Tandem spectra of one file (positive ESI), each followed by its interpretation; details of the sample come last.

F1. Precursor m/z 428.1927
70.065,"54"
116.071,"46"
137.060,"999" C8H9O2+
147.044,"120" C9H7O2+
149.060,"77" C9H9O2+
153.055,"68" C8H9O3+
161.060,"231" C10H9O2+
162.068,"107" C10H10O2+•
175.075,"51" C11H11O2+
179.070,"58" C10H11O3+
203.070,"270" C12H11O3+
221.081,"252" C12H13O4+
229.155,"44"
233.080,"45" C13H13O4+
285.113,"50" C17H17O4+
309.111,"60" C19H17O4+
343.118,"60" C19H19O6+
345.134,"105" C19H21O6+
Likely formula C20H26O9 ([M+NH4]+, ion C20H30NO9+). It comes off at 0.7 min.
Candidates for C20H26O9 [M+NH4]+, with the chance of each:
  0.49 COc1cc(C(O)C(CO)Oc2ccc(C(O)C(O)CO)cc2OC)ccc1O
  0.51 other

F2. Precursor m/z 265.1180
153.031,"76"
218.105,"77"
219.113,"80" C12H15N2O2+
232.084,"147" C12H12N2O3+•
247.108,"999" C13H15N2O3+
248.111,"58"
265.118,"370" C13H17N2O4+ precursor
Likely formula C13H16N2O4 ([M+H]+, ion C13H17N2O4+). It comes off at 0.8 min.
Candidates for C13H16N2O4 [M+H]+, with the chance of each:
  0.45 COc1cc2c(cc1O)NC(O)C1CCCN1C2=O
  0.15 Cc1c(CO)c2c(n1C)C(=O)C=C(NCCO)C2=O
  0.40 other

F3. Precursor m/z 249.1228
70.065,"9" C4H8N+
72.081,"10" C4H10N+
84.081,"24" C5H10N+
86.097,"9" C5H12N+
104.053,"6"
116.071,"9" C5H10NO2+
121.065,"8" C8H9O+
121.076,"7" C7H9N2+
125.035,"19" C5H5N2O2+
130.086,"7" C6H12NO2+
143.045,"64" C5H7N2O3+
144.026,"6"
153.031,"10"
189.064,"10"
190.073,"42" C10H10N2O2+•
202.106,"8"
203.023,"12"
205.097,"40" C11H13N2O2+
217.096,"13" C12H13N2O2+
218.103,"6"
230.103,"31"
231.075,"8"
231.113,"22" C13H15N2O2+
232.097,"15" C13H14NO3+
234.100,"105" C12H14N2O3+•
235.103,"6"
243.967,"6"
249.123,"999" C13H17N2O3+ precursor
Likely formula C13H16N2O3 ([M+H]+, ion C13H17N2O3+). It comes off at 0.9 min.

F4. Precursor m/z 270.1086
70.066,"999" C4H8N+
99.055,"50" C4H7N2O+
116.071,"109" C5H10NO2+
126.055,"43" C6H8NO2+
127.050,"105" C5H7N2O2+
134.097,"42" C9H12N+
145.060,"47" C5H9N2O3+
155.045,"54" C6H7N2O3+
195.149,"60"
211.145,"57"
223.109,"64"
224.104,"189" C10H14N3O3+
252.124,"42"
270.105,"59"
Likely formula C11H15N3O5 ([M+H]+, ion C11H16N3O5+). Likely class: Carboxylic acids and derivatives. It comes off at 1.0 min.
Candidates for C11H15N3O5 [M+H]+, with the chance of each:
  0.47 CN1CC(=O)N(CC(=O)N2CCCC2C(=O)O)C1=O
  0.53 other

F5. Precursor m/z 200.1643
71.086,"17" C5H11+
74.097,"31" C4H12N+
82.065,"18" C5H8N+
84.081,"86" C5H10N+
93.070,"14" C7H9+
95.049,"16" C6H7O+
98.097,"40" C6H12N+
112.076,"17" C6H10NO+
114.066,"25"
126.091,"67" C7H12NO+
128.951,"39"
130.086,"90" C6H12NO2+
135.945,"17"
136.076,"17"
137.060,"28"
144.025,"23"
146.961,"30"
153.031,"43"
153.139,"20"
154.086,"274"
154.159,"351" C10H20N+
155.071,"16"
158.081,"19"
158.961,"17"
165.055,"28"
182.081,"35"
183.065,"27"
200.165,"999" C11H22NO2+ precursor
Likely formula C11H21NO2 ([M+H]+, ion C11H22NO2+). It comes off at 1.0 min.
Candidates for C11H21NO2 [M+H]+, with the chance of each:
  0.11 CCCC(C)NC1(C(=O)O)CCCC1
  0.05 1-(2-methylbutylamino)cyclopentane-1-carboxylic acid, CCC(C)CNC1(C(=O)O)CCCC1
  0.04 1-(pentylamino)cyclopentane-1-carboxylic acid, CCCCCNC1(C(=O)O)CCCC1
  0.03 1-(3-methylbutylamino)cyclopentane-1-carboxylic acid, CC(C)CCNC1(C(=O)O)CCCC1
  0.77 other

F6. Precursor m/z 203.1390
69.070,"90" C5H9+
70.066,"109" C4H8N+
71.050,"133" C4H7O+
81.070,"100" C6H9+
84.081,"81" C5H10N+
86.060,"85" C4H8NO+
86.097,"999" C5H12N+
93.070,"135" C7H9+
101.060,"107" C5H9O2+
107.049,"94" C7H7O+
107.086,"92" C8H11+
121.065,"174" C8H9O+
121.101,"129"
125.060,"97" C7H9O2+
125.096,"87" C8H13O+
132.102,"965" C6H14NO2+
139.076,"87" C8H11O2+
140.144,"106"
149.060,"89"
156.102,"220" C8H14NO2+
157.134,"180" C8H17N2O+
160.133,"270" C8H18NO2+
167.070,"166"
167.107,"130"
175.075,"92"
186.091,"109"
188.095,"109"
203.141,"88" C9H19N2O3+ precursor
Likely formula C9H18N2O3 ([M+H]+, ion C9H19N2O3+). It comes off at 1.2 min.
Candidates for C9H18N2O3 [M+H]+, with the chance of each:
  0.28 Ala-Leu, CC(C)CC(NC(=O)C(C)N)C(=O)O
  0.13 Ala-Ile, CCC(C)C(NC(=O)C(C)N)C(=O)O
  0.59 other

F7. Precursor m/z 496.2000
69.034,"41" C4H5O+
85.029,"472" C4H5O2+
91.039,"44" C3H7O3+
97.028,"110" C5H5O2+
109.028,"56" C6H5O2+
123.044,"114"
127.039,"206" C6H7O3+
145.050,"283" C6H9O4+
155.070,"999" C8H11O3+
163.060,"41" C6H11O5+
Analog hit: Orcinol gentiobioside | Cc1cc(O)cc(OC2OC(COC3OC(CO)C(O)C(O)C3O)C(O)C(O)C2O)c1 | [M+NH4]+ | delta +30.0106 | +CH2O. Formula C20H30O13, [M+NH4]+. The scaffold is a hypothesis. It comes off at 1.2 min.

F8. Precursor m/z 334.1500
74.060,"73"
86.097,"61"
123.044,"126" C7H7O2+
130.086,"144"
155.070,"999" C8H11O3+
157.097,"46"
175.108,"108"
203.103,"83"
Likely formula C14H20O8 ([M+NH4]+, ion C14H24NO8+). Likely class: Organooxygen compounds. It comes off at 1.2 min.

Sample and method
Species: Homo sapiens
MS platform: Q Exactive
Study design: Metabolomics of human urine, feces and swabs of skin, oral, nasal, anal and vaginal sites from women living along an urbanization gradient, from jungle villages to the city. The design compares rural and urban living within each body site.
Extract: ethanol-water (9:1)
Material: feces
Clinical group: healthy
Method: C18 positive ESI, Q Exactive
Study: Amerindians UrbanizationGradient
Accession: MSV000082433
